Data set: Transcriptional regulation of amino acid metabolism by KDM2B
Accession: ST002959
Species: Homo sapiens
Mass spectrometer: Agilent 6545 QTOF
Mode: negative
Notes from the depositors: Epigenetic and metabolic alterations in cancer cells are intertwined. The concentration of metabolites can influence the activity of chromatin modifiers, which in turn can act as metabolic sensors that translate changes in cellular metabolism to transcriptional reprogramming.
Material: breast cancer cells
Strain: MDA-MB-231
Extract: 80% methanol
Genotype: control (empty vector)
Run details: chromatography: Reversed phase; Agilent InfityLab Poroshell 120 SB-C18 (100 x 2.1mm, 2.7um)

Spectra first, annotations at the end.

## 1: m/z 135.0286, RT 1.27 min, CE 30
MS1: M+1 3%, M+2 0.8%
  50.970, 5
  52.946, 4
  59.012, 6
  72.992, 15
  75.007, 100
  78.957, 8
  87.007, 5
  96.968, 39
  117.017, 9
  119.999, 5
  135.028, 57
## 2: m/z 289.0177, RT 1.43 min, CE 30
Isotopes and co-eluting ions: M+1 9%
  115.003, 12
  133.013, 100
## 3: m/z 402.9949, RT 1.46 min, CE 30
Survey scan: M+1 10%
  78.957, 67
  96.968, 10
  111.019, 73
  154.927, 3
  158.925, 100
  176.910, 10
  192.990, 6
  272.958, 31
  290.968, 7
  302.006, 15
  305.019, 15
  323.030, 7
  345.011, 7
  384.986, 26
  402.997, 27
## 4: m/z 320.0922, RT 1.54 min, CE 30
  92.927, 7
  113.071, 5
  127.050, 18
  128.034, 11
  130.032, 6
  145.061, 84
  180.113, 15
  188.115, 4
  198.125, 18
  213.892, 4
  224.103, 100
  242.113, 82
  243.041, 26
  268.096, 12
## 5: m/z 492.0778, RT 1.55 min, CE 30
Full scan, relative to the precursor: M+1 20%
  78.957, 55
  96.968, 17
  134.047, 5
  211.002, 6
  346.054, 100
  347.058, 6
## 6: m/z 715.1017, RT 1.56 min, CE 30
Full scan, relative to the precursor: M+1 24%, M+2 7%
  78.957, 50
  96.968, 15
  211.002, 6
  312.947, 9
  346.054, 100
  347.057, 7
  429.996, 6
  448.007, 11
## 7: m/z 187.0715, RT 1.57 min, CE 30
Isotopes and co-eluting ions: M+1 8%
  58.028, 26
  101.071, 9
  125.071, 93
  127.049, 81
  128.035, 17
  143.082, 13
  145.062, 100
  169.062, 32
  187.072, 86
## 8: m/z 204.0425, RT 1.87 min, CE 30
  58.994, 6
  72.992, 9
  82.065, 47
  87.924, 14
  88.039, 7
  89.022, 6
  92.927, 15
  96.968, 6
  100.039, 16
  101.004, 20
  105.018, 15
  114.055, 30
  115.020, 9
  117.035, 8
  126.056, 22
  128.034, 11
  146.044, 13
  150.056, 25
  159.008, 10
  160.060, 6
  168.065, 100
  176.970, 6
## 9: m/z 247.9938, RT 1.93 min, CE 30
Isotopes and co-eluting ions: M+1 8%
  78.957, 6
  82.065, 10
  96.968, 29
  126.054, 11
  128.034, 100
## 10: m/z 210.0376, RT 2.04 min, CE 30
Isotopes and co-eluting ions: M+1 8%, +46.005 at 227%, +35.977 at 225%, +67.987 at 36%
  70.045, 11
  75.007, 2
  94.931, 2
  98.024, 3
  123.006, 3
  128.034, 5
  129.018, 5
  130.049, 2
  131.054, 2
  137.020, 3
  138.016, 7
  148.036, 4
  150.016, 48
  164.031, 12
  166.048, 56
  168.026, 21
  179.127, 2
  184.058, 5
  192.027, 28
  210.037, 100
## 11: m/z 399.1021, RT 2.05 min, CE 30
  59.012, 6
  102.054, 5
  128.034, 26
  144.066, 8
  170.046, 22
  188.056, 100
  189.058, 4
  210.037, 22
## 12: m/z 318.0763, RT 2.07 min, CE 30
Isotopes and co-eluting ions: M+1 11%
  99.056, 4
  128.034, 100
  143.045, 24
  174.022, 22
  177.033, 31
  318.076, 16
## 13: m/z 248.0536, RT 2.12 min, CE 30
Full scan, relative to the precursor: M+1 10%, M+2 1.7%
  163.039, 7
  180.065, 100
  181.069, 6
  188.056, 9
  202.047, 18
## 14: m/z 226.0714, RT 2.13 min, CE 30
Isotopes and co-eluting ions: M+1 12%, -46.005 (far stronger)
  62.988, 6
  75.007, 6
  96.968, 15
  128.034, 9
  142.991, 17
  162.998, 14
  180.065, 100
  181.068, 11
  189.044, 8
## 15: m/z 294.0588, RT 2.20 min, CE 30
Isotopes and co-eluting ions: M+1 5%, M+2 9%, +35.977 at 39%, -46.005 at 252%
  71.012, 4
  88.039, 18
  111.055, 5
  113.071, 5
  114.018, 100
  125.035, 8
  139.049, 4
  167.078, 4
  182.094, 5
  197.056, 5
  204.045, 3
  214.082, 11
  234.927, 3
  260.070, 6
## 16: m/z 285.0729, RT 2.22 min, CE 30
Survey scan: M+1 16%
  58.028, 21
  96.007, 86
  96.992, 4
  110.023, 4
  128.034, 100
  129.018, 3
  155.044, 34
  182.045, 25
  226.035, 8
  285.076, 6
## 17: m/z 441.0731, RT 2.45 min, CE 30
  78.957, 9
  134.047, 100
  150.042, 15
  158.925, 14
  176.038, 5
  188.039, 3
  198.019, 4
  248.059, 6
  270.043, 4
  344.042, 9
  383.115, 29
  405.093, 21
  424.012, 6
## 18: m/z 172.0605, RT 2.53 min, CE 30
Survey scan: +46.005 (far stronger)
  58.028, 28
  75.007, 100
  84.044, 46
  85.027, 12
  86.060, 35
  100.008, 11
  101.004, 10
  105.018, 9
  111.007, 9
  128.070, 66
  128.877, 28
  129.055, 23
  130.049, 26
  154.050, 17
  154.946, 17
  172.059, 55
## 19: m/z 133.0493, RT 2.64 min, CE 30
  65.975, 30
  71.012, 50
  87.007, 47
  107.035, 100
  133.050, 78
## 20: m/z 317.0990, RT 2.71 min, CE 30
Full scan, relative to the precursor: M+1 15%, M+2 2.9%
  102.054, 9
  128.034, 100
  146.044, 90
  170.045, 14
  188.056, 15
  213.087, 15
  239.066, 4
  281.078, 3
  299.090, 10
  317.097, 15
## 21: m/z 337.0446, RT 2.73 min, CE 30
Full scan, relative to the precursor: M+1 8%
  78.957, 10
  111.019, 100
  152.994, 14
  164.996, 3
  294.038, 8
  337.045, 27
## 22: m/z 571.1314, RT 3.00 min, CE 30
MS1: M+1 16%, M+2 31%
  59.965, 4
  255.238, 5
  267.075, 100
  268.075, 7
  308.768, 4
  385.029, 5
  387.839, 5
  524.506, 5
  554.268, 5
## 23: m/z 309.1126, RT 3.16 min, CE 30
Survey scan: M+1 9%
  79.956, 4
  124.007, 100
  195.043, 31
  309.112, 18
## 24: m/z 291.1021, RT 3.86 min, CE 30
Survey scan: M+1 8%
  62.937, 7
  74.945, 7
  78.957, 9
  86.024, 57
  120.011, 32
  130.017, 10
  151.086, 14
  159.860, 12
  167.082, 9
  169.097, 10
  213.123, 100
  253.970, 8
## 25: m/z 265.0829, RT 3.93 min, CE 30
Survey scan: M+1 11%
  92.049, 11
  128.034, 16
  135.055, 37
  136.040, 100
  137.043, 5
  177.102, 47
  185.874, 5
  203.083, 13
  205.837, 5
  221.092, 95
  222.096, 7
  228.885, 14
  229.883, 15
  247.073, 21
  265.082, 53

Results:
1 (135.0286): Composition C4H7O5-; not identified further.
Peak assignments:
59.012 C2H3O2- (loss of C2H4O3)
72.992 C2HO3- (loss of C2H6O2)
75.007 C2H3O3- (loss of C2H4O2)
87.007 C3H3O3- (loss of CH4O2)
117.017 C4H5O4- (loss of H2O)
135.028 C4H7O5- (precursor)
2 (289.0177): Composition C8H10NaO10-; not identified further. This ion alone may not settle the call.
Peak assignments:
115.003 C4H3O4- (loss of C4H7NaO6)
133.013 C4H5O5- (loss of C4H5NaO5)
3 (402.9949): Uridine 5'-diphosphate, C9H14N2O12P2, [M-H]-, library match (level 2). SMILES O=c1nc(O)ccn1C1OC(COP(=O)(O)OP(=O)(O)O)C(O)C1O.
Peak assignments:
78.957 O3P- metaphosphate
96.968 H2O4P- dihydrogen phosphate
111.019 C4H3N2O2- from *n1ccc(O)nc1=O
192.990 C5H6O6P-
272.958 C8H5NO6P2-•
4 (320.0922): C11H18N3O6S-; most likely C11H19N3O6S as [M-H]-. No structure assigned.
Peak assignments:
113.071 C5H9N2O-
127.050 C5H7N2O2- (loss of C6H11NO4S)
128.034 C5H6NO3- (loss of C6H12N2O3S)
130.032 C5H8NOS- (loss of C6H10N2O5)
145.061 C5H9N2O3- (loss of C6H9NO3S)
180.113 C9H14N3O- (loss of C2H4O5S)
224.103 C10H14N3O3- (loss of CH4O3S)
242.113 C10H16N3O4- (loss of CH2O2S)
5 (492.0778): C15H19N5O12P-; most likely C15H20N5O12P as [M-H]-. No structure assigned.
Peak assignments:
78.957 O3P-
96.968 H2O4P-
134.047 C5H4N5-
Ranked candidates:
Nc1ncnc2c1ncn2C1OC(COP(=O)(O)OC(=O)C(O)C(O)C(O)C=O)C(O)C1O as [M-H]- (in silico), p=0.16
Nc1ncnc2c1ncn2C1OC(COP(=O)(O)OC2OC(C(=O)O)C(O)C2O)C(O)C1O as [M-H]- (in silico), p=0.05
Adenylosuccinate, Nc1ncnc2c1ncn2C1OC(COP(=O)(O)OC(=O)CCC(=O)O)C(O)C1O as [M+HCOO]-, p=0.04
other, p=0.75
6 (715.1017): Composition C20H26N10NaO14P2-; not identified further. This ion alone may not settle the call.
Peak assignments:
78.957 O3P-
96.968 H2O4P-
7 (187.0715): Putatively Aceglutamide (C7H12N2O4, [M-H]-): C(CCC(N)=O)(NC(C)=O)C(=O)O.
Peak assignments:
58.028 C2H4NO- (loss of C5H7NO3)
101.071 C4H9N2O- (loss of C3H2O3)
125.071 C6H9N2O- (loss of CH2O3)
127.049 C5H7N2O2- (loss of C2H4O2)
128.035 C5H6NO3- (loss of C2H5NO)
143.082 C6H11N2O2- (loss of CO2)
145.062 C5H9N2O3- (loss of C2H2O)
187.072 C7H11N2O4- (precursor)
8 (204.0425): Composition C8H11ClNO3-; not identified further.
Peak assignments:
72.992 C2HO3- (loss of C6H10ClN)
82.065 C5H8N- (loss of C3H3ClO3)
88.039 C3H6NO2- (loss of C5H5ClO)
96.968 CH2ClO3- (loss of C7H9N)
100.039 C4H6NO2- (loss of C4H5ClO)
114.055 C5H8NO2- (loss of C3H3ClO)
126.056 C6H8NO2- (loss of C2H3ClO)
128.034 C5H6NO3- (loss of C3H5Cl)
150.056 C8H8NO2- (loss of H3ClO)
159.008 C6H6ClNO2-•
168.065 C8H10NO3- (loss of HCl)
Ranked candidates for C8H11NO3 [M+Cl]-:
pyridoxine, Cc1ncc(CO)c(CO)c1O, p=0.30
other, p=0.70
9 (247.9938): C5H8NNaO7P-; most likely C5H10NO7P as [M+Na-2H]-. No structure assigned. This ion alone may not settle the call.
Peak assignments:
78.957 O3P- (loss of C5H8NNaO4)
96.968 H2O4P- (loss of C5H6NNaO3)
128.034 C5H6NO3- (loss of H2NaO4P)
10 (210.0376): Composition C7H9NNaO5-; not identified further. This ion alone may not settle the call.
Peak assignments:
98.024 C4H4NO2- (loss of C3H5NaO3)
123.006 C4H4NaO3- (loss of C3H5NO2)
128.034 C5H6NO3- (loss of C2H3NaO2)
129.018 C5H5O4- (loss of C2H4NNaO)
130.049 C5H8NO3- (loss of C2HNaO2)
137.020 C5H6NaO3- (loss of C2H3NO2)
138.016 C4H5NNaO3- (loss of C3H4O2)
148.036 C6H7NNaO2- (loss of CH2O3)
150.016 C5H5NNaO3- (loss of C2H4O2)
164.031 C6H7NNaO3- (loss of CH2O2)
166.048 C6H9NNaO3- (loss of CO2)
168.026 C5H7NNaO4- (loss of C2H2O)
210.037 C7H9NNaO5- (precursor)
11 (399.1021): Composition C14H20N2NaO10-; not identified further. This ion alone may not settle the call.
Peak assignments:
59.012 C2H3O2-
102.054 C4H8NO2-
128.034 C5H6NO3-
144.066 C6H10NO3-
188.056 C10H8N2O2-•
210.037 C7H9NNaO5- (loss of C7H11NO5)
12 (318.0763): Composition C11H16N3O6S-; not identified further. Likely class: Carboxylic acids and derivatives.
Peak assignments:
128.034 C5H6NO3- (loss of C6H10N2O3S)
143.045 C5H7N2O3- (loss of C6H9NO3S)
174.022 C6H8NO3S- (loss of C5H8N2O3)
177.033 C5H9N2O3S- (loss of C6H7NO3)
318.076 C11H16N3O6S- (precursor)
13 (248.0536): Composition C10H11NNaO5-; not identified further. This ion alone may not settle the call.
Peak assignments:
163.039 C9H7O3- (loss of CH4NNaO2)
180.065 C9H10NO3- (loss of CHNaO2)
202.047 C9H9NNaO3- (loss of CH2O2)
14 (226.0714): Composition C10H12NO5-; not identified further.
Peak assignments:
75.007 C2H3O3- (loss of C8H9NO2)
128.034 C5H6NO3- (loss of C5H6O2)
180.065 C9H10NO3- (loss of CH2O2)
15 (294.0588): Composition C9H16N3O4S2-; not identified further.
Peak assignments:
88.039 C3H6NO2-
111.055 C5H7N2O- (loss of C4H9NO3S2)
113.071 C5H9N2O- (loss of C4H7NO3S2)
114.018 C4H4NO3- (loss of C5H12N2OS2)
125.035 C5H5N2O2- (loss of C4H11NO2S2)
197.056 C8H9N2O4- (loss of CH7NS2)
214.082 C8H12N3O4- (loss of CH4S2)
16 (285.0729): Composition C11H13N2O7-; not identified further.
Peak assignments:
96.007 C4H2NO2- (loss of C7H11NO5)
96.992 C4HO3- (loss of C7H12N2O4)
110.023 C5H4NO2- (loss of C6H9NO5)
128.034 C5H6NO3- (loss of C6H7NO4)
155.044 C6H7N2O3- (loss of C5H6O4)
182.045 C8H8NO4- (loss of C3H5NO3)
17 (441.0731): Composition C14H19ClN6NaO5S-; not identified further. This ion alone may not settle the call.
Peak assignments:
134.047 C5H4N5-
150.042 C4H9ClN3O-
248.059 C10H10N5OS- (loss of C4H9ClNNaO4)
405.093 C14H18N6NaO5S- (loss of HCl)
18 (172.0605): C7H10NO4-; most likely C7H11NO4 as [M-H]-. No structure assigned.
Peak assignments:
75.007 C2H3O3- (loss of C5H7NO)
84.044 C4H6NO- (loss of C3H4O3)
86.060 C4H8NO- (loss of C3H2O3)
105.018 C3H5O4- (loss of C4H5N)
111.007 C5H3O3- (loss of C2H7NO)
128.070 C6H10NO2- (loss of CO2)
129.055 C6H9O3- (loss of HNCO)
130.049 C5H8NO3- (loss of C2H2O)
154.050 C7H8NO3- (loss of H2O)
172.059 C7H10NO4- (precursor)
Ranked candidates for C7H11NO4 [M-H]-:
CC(=O)NC(C)C(=O)CC(=O)O (in silico), p=0.05
2-acetamido-5-oxopentanoic acid, CC(=O)NC(CCC=O)C(=O)O, p=0.05
other, p=0.90
19 (133.0493): Composition C5H9O4-; not identified further.
Peak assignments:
71.012 C3H3O2- (loss of C2H6O2)
87.007 C3H3O3- (loss of C2H6O)
107.035 C3H7O4- (loss of C2H2)
133.050 C5H9O4- (precursor)
Ranked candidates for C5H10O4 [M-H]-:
2,5-Anhydro-xylitol, OCC1OCC(O)C1O, p=0.10
2,3-Dihydroxy-2-Methylbutanoic Acid, CC(O)C(C)(O)C(=O)O, p=0.10
other, p=0.80
20 (317.0990): C12H17N2O8-; most likely C12H18N2O8 as [M-H]-. No structure assigned.
Peak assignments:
102.054 C4H8NO2-
128.034 C5H6NO3- (loss of C7H11NO5)
146.044 C5H8NO4- (loss of C7H9NO4)
170.045 C7H8NO4- (loss of C5H9NO4)
239.066 C10H11N2O5- (loss of C2H6O3)
317.097 C12H17N2O8- (precursor)
Ranked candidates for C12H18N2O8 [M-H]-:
CC(=O)NC(CCC(=O)NC(CCC(=O)O)C(=O)O)C(=O)O (in silico), p=0.14
CC(=O)NC(CCC(=O)O)C(=O)NC(CCC(=O)O)C(=O)O, p=0.09
other, p=0.77
21 (337.0446): C10H14N2O9P-; most likely C10H15N2O9P as [M-H]-. No structure assigned.
Peak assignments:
78.957 O3P-
111.019 C4H3N2O2-
152.994 C3H6O5P- (loss of C7H8N2O4)
337.045 C10H14N2O9P- (precursor)
Ranked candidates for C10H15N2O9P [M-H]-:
COP(=O)(O)OCC1OC(n2ccc(=O)[nH]c2=O)C(O)C1O, p=0.45
O=c1ccn(C2OC(C(O)CP(=O)(O)O)C(O)C2O)c(=O)[nH]1, p=0.13
COC1C(O)C(COP(=O)(O)O)OC1n1ccc(=O)[nH]c1=O, p=0.10
other, p=0.32
22 (571.1314): Composition C20H24ClN8O10-; not identified further. This ion alone may not settle the call.
23 (309.1126): C11H21N2O6S-; most likely C11H22N2O6S as [M-H]-. No structure assigned.
Peak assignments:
124.007 C2H6NO3S- (loss of C9H15NO3)
195.043 C5H11N2O4S- (loss of C6H10O2)
309.112 C11H21N2O6S- (precursor)
24 (291.1021): C11H19N2O5S-; most likely C11H20N2O5S as [M-H]-. No structure assigned.
Peak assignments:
86.024 C3H4NO2-
120.011 C3H6NO2S- (loss of C8H13NO3)
151.086 C8H11N2O- (loss of C3H8O4S)
167.082 C8H11N2O2- (loss of C3H8O3S)
169.097 C8H13N2O2- (loss of C3H6O3S)
213.123 C10H17N2O3- (loss of CH2O2S)
Ranked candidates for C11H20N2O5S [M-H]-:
CCCNC(CCC(=O)NC(CS)C(=O)O)C(=O)O, p=0.28
CC(C)NC(CCC(=O)NC(CS)C(=O)O)C(=O)O (in silico), p=0.06
other, p=0.66
25 (265.0829): Best structure, with high confidence: Aminobenzoyl-glutamate, Nc1ccc(C(=O)NC(CCC(=O)O)C(=O)O)cc1 (C12H14N2O5, [M-H]-).
Peak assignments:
92.049 C6H6N- from *c1ccc(N)cc1
128.034 C5H6NO3- (loss of C7H7NO2)
135.055 C7H7N2O- from *NC(=O)c1ccc(N)cc1
136.040 C7H6NO2- (loss of C5H7NO3)
177.102 C10H13N2O- (loss of C2O4)
221.092 C11H13N2O3- (loss of CO2)
265.082 C12H13N2O5- (precursor)
Ranked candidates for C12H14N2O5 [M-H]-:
Aminobenzoyl-glutamate, Nc1ccc(C(=O)NC(CCC(=O)O)C(=O)O)cc1, p=0.90
2-[(3-aminobenzoyl)amino]pentanedioic acid, Nc1cccc(C(=O)NC(CCC(=O)O)C(=O)O)c1, p=0.05
other, p=0.05
